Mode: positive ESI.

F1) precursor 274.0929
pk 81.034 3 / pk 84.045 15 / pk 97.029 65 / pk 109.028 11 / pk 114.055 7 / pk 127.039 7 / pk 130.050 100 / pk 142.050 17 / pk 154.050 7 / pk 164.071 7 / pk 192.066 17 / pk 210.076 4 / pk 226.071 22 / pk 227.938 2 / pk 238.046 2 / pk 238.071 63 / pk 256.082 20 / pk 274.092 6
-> Fragment formulas: 256.082 C11H14NO6+, 238.071 C11H12NO5+, 226.071 C10H12NO5+, 192.066 C10H10NO3+, 130.050 C5H8NO3+, 97.029 C5H5O2+. Composition C11H16NO7+; not identified further. Elutes at 51 s.
Ranked candidates for C11H17NO8 [M+H-H2O]+: N-Fructosyl pyroglutamate, O=C(O)C1CCC(=O)N1CC1(O)OC(CO)C(O)C1O: 0.12; O=C(O)C1CCC(=O)N1CC1(O)OCC(O)C(O)C1O: 0.07; O=C(CN1C(=O)CCC1C(=O)O)C(O)C(O)C(O)CO: 0.04; none of these: 0.77

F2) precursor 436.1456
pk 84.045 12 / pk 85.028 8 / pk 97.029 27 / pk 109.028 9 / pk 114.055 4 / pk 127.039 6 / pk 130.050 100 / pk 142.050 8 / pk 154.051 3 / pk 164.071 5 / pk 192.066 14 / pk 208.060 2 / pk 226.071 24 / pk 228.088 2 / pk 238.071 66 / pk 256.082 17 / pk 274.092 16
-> Fragment formulas: 274.092 C11H16NO7+, 256.082 C11H14NO6+, 238.071 C11H12NO5+, 226.071 C10H12NO5+, 130.050 C5H8NO3+, 97.029 C5H5O2+. Composition C17H26NO12+; not identified further. Elutes at 52 s.

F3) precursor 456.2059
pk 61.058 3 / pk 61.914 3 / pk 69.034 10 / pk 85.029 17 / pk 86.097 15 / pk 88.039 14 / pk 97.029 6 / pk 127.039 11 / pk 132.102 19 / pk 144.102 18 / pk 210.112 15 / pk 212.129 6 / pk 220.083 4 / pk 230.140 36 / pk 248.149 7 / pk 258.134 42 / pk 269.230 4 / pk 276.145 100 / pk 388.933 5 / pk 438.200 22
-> Likely formula C18H33NO12 ([M+H]+, ion C18H34NO12+). Elutes at 53 s.
Ranked candidates for C18H33NO12 [M+H]+: CC(C)CC(NCC1(O)OCC(O)C(OC2OC(CO)C(O)C(O)C2O)C1O)C(=O)O: 0.23; CC(C)CC(NCC1(O)OC(CO)C(OC2OC(CO)C(O)C(O)C2O)C1O)C(=O)O: 0.13; none of these: 0.64

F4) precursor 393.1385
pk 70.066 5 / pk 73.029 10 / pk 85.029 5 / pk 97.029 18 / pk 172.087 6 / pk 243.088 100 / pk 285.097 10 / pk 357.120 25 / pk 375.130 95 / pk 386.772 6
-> Assigned ions: 375.130 C17H19N4O6+, 357.120 C17H17N4O5+, 243.088 C12H11N4O2+, 97.029 C5H5O2+. Likely formula C17H20N4O7 ([M+H]+, ion C17H21N4O7+). Likely class: Pteridines and derivatives. Elutes at 268 s.
Ranked candidates for C17H20N4O7 [M+H]+: Cc1cc2nc3c(=O)[nH]c(=O)nc-3n(CC(O)C(O)C(O)C(O)O)c2cc1C: 0.17; Cc1cc2nc3c(=O)[nH]c(=O)nc-3n(C(O)C(O)C(O)C(O)CO)c2cc1C (in silico): 0.05; none of these: 0.78

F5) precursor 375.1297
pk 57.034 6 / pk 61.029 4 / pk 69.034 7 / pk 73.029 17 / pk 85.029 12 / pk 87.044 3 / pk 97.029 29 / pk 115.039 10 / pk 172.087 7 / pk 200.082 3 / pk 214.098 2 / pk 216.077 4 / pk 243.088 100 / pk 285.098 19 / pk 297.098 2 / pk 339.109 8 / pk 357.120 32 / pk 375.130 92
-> Main product ions: 357.120 C17H17N4O5+, 243.088 C12H11N4O2+. Composition C17H19N4O6+; not identified further. Likely class: Pteridines and derivatives. Elutes at 271 s.

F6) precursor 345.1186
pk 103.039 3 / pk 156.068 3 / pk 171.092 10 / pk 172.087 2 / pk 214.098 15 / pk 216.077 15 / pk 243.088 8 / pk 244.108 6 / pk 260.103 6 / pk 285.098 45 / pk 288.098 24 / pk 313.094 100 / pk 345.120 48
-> Peaks explained: 313.094 C15H13N4O4+, 288.098 C14H14N3O4+, 285.098 C14H13N4O3+. Likely formula C16H16N4O5 ([M+H]+, ion C16H17N4O5+). Elutes at 317 s.

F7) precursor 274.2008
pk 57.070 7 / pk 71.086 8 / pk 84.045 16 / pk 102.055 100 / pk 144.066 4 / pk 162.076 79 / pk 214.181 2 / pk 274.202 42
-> Main product ions: 162.076 C6H12NO4+, 102.055 C4H8NO2+. Likely formula C14H27NO4 ([M+H]+, ion C14H28NO4+). Elutes at 393 s.
Ranked candidates for C14H27NO4 [M+H]+: CCCCCC(CC)NC(CCCC(=O)O)C(=O)O: 0.07; 3-[2-carboxyethyl(octan-3-yl)amino]propanoic acid, CCCCCC(CC)N(CCC(=O)O)CCC(=O)O: 0.07; none of these: 0.86

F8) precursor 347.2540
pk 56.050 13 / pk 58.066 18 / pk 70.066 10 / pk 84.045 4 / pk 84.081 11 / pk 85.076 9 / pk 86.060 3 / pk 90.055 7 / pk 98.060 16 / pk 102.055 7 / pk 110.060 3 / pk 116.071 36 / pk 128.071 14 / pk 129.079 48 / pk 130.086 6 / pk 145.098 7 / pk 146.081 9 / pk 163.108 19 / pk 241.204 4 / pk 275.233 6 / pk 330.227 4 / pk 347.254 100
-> Main product ions: 163.108 C6H15N2O3+, 128.071 C6H10NO2+, 116.071 C5H10NO2+, 98.060 C5H8NO+, 58.066 C3H8N+, 56.050 C3H6N+. Ion C17H35N2O5+; neutral C17H34N2O5, RDBE 2; structure open. Elutes at 423 s.

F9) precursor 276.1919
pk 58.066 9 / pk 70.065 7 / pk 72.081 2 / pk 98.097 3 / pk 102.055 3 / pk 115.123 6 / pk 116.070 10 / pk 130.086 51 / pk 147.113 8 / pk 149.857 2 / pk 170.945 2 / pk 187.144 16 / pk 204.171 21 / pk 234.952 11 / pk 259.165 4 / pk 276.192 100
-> Assigned ions: 204.171 C9H22N3O2+, 130.086 C6H12NO2+. Tentative composition C12H26N3O4+. Likely class: Carboxylic acids and derivatives. Elutes at 426 s.

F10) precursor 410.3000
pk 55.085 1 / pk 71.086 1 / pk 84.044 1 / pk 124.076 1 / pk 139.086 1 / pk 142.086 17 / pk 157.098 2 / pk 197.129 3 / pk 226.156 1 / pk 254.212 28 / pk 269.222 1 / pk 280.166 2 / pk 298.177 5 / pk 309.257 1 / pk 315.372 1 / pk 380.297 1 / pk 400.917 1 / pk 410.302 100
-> Assigned ions: 298.177 C14H24N3O4+, 254.212 C15H28NO2+, 142.086 C7H12NO2+. Likely formula C22H39N3O4 ([M+H]+, ion C22H40N3O4+). Elutes at 442 s.

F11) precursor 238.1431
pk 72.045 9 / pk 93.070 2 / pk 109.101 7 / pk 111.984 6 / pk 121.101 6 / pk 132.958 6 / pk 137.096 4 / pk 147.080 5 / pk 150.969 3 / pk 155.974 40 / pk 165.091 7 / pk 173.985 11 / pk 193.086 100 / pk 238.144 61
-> Main product ions: 193.086 C11H13O3+, 165.091 C10H13O2+, 109.101 C8H13+, 72.045 C3H6NO+. Composition C13H20NO3+; not identified further. Elutes at 478 s.

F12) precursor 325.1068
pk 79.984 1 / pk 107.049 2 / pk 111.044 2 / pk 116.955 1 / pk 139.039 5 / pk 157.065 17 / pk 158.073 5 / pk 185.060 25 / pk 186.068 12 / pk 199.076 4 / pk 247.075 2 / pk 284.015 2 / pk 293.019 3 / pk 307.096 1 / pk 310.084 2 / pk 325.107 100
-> Fragments: 185.060 C12H9O2+, 157.065 C11H9O+, 139.039 C7H7O3+. Composition C19H17O5+; not identified further. Elutes at 479 s.

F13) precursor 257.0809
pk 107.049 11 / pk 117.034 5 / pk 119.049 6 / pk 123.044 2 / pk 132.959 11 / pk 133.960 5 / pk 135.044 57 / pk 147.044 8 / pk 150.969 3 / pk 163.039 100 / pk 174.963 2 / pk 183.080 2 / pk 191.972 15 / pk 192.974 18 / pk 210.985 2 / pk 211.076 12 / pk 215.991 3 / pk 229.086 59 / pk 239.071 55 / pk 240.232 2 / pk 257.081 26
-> Peaks explained: 229.086 C14H13O3+, 163.039 C9H7O3+. Likely formula C15H12O4 ([M+H]+, ion C15H13O4+). Elutes at 489 s.
Ranked candidates for C15H12O4 [M+H]+: 5-hydroxy-3-(4-hydroxyphenyl)-2,3-dihydrochromen-4-one, O=C1c2c(O)cccc2OCC1c1ccc(O)cc1: 0.07; 2-Dehydro-O-desmethylangolensin, C=C(C(=O)c1ccc(O)cc1O)c1ccc(O)cc1: 0.05; none of these: 0.88

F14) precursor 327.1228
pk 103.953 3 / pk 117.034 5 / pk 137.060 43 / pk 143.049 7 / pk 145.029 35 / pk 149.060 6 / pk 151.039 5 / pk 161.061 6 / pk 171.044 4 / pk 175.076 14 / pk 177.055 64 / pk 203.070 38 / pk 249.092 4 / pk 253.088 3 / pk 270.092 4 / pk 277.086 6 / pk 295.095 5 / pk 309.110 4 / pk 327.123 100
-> Peaks explained: 203.070 C12H11O3+, 177.055 C10H9O3+, 145.029 C9H5O2+, 137.060 C8H9O2+. Composition C19H19O5+; not identified further. Likely class: Cinnamic acids and derivatives. Elutes at 515 s.

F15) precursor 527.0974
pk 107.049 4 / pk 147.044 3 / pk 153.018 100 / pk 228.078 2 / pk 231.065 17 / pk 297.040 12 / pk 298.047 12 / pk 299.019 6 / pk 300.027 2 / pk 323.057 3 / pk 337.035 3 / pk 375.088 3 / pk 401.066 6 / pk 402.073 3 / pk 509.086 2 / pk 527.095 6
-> Fragments: 401.066 C23H13O7+, 297.040 C16H9O6+, 231.065 C13H11O4+, 153.018 C7H5O4+. Likely formula C29H18O10 ([M+H]+, ion C29H19O10+). Elutes at 538 s.

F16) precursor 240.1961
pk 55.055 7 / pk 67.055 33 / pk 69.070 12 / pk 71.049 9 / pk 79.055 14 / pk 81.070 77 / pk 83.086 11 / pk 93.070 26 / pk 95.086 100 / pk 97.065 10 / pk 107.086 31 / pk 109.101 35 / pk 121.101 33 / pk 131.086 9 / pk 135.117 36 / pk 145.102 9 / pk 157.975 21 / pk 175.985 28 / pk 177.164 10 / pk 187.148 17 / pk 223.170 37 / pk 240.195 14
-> Assigned ions: 223.170 C14H23O2+, 135.117 C10H15+, 121.101 C9H13+, 109.101 C8H13+, 95.086 C7H11+, 81.070 C6H9+. Composition C14H26NO2+; not identified further. Elutes at 568 s.

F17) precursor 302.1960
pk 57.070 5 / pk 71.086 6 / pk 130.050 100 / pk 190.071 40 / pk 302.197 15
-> Fragments: 190.071 C7H12NO5+, 130.050 C5H8NO3+, 71.086 C5H11+, 57.070 C4H9+. Likely formula C15H27NO5 ([M+H]+, ion C15H28NO5+). Elutes at 572 s.

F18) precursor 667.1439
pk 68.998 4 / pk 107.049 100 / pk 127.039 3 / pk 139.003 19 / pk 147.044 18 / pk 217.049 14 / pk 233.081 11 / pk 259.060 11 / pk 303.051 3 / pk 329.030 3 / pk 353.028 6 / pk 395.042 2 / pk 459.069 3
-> Not annotated. Elutes at 574 s.

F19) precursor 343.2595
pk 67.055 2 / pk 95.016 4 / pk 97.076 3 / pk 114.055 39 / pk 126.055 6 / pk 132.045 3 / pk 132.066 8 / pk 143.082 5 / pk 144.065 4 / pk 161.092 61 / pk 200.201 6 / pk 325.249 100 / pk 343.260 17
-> Tentative composition C18H35N2O4+. Elutes at 611 s.

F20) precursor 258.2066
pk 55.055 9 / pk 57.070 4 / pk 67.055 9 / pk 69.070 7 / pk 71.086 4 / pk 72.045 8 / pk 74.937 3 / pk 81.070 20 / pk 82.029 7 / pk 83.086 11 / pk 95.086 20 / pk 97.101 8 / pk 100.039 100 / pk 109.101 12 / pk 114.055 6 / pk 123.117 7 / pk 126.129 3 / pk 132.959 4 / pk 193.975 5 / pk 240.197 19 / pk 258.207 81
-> Peaks explained: 109.101 C8H13+, 100.039 C4H6NO2+, 95.086 C7H11+, 83.086 C6H11+, 81.070 C6H9+, 67.055 C5H7+. Composition C14H28NO3+; not identified further. Elutes at 617 s.

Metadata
Source: Bifidobacterium longum subsp. infantis
MS platform: Q Exactive
Study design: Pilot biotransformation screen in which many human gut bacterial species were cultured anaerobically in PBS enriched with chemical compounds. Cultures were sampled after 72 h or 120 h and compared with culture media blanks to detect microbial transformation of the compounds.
Run details: method: reverse phase C18, positive mode, Q Exactive; setting: anaerobic; material: bacterial culture; time: 120 h; extract: methanol-water 1:1; medium: PBS 1x enriched with chemical compounds
Title: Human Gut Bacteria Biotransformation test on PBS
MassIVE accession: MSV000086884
